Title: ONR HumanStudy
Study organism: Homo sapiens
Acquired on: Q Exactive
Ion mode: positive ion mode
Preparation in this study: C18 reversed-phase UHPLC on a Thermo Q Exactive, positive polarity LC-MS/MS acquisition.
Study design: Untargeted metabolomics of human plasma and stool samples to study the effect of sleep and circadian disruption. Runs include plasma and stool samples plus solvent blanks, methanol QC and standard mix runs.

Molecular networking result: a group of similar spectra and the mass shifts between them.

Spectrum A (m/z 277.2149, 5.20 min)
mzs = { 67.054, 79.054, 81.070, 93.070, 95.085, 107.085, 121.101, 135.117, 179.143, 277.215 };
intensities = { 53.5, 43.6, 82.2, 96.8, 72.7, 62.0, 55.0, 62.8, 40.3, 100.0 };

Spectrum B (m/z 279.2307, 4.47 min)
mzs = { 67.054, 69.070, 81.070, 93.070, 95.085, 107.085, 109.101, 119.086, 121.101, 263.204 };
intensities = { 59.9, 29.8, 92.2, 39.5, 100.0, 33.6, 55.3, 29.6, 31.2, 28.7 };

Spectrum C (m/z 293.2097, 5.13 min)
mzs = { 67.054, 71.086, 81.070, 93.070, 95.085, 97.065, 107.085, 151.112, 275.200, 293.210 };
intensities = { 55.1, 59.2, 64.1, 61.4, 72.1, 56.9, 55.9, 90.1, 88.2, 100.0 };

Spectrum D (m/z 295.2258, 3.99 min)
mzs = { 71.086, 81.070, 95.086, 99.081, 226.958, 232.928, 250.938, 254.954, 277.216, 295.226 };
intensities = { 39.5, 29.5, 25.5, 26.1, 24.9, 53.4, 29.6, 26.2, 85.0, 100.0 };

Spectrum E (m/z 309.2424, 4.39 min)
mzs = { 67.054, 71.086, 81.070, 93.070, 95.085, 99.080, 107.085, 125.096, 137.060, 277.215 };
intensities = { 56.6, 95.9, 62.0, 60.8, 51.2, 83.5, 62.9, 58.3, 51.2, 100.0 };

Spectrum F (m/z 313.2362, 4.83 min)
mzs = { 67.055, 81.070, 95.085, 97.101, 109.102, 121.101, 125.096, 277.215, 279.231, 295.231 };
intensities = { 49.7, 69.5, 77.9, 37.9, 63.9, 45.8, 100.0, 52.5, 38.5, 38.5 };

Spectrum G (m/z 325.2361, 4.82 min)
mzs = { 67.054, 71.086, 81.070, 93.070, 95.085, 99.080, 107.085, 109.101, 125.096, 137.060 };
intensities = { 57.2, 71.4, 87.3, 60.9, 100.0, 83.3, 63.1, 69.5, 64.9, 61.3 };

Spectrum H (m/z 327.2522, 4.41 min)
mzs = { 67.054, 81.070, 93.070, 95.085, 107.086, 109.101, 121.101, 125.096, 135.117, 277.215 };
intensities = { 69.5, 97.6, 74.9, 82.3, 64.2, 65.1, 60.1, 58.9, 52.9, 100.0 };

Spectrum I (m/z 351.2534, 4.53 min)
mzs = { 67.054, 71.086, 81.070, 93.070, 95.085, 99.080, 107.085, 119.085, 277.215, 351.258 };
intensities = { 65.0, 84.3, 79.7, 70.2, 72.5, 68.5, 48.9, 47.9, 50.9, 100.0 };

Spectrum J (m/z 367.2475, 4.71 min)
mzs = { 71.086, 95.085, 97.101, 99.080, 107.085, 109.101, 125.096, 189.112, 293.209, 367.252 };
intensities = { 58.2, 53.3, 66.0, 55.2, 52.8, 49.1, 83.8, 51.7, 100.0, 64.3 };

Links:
H to I: +24.001, +C2
C to I: +58.044, +C3H6O
I to J: +15.994, +O
A to I: +74.038, +C3H6O2
E to I: +42.011, +C2H2O
B to I: +72.023, +C3H4O2
D to I: +56.028, +C3H4O
F to H: +14.016, +CH2
G to H: +2.016, +H2

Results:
I: C21H34O4, [M+H]+: 10-Gingerol or an isomer (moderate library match). C(CC(=O)CC(O)CCCCCCCCC)c1ccc(O)c(OC)c1 Chain, branch and double-bond positions are not determined.
H: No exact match. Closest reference: FA 18:1;O methyl ester ([M+H-H2O]+ 295.2632), shifted by +31.9898 (+O2). (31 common, 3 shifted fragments) That gives C19H35O4+. Likely change: two more oxygens. The link is tentative.
C: Composition C18H29O3+; not identified further. Likely class: Fatty Acyls.
J: analog of I with +O: C21H34O5 as [M+H]+ (level 3). Most simply an extra oxygen (hydroxylated or oxidized form), position undetermined.
A: Composition C18H29O2+; not identified further.
E: Composition C19H33O3+; not identified further.
B: Composition C18H31O2+; not identified further.
D: Composition C18H31O3+; not identified further.
F: Fragment formulas: 277.215 C18H29O2+, 109.102 C8H13+, 95.085 C7H11+, 81.070 C6H9+. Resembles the [M+H-H2O]+ spectrum of FA 18:2;O (m/z 279.2319); the precursor differs by +H2O2. 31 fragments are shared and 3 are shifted. That gives C18H33O4+. Probably two hydroxyls across a double bond; the site is not known. Treat the relationship as a lead only.
G: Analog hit: FA 18:3;O | [M+H]+ | delta +30.0106 | +CH2O. (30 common, 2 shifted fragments) So [M+H]+ of C19H32O4. Treat the relationship as a lead only.
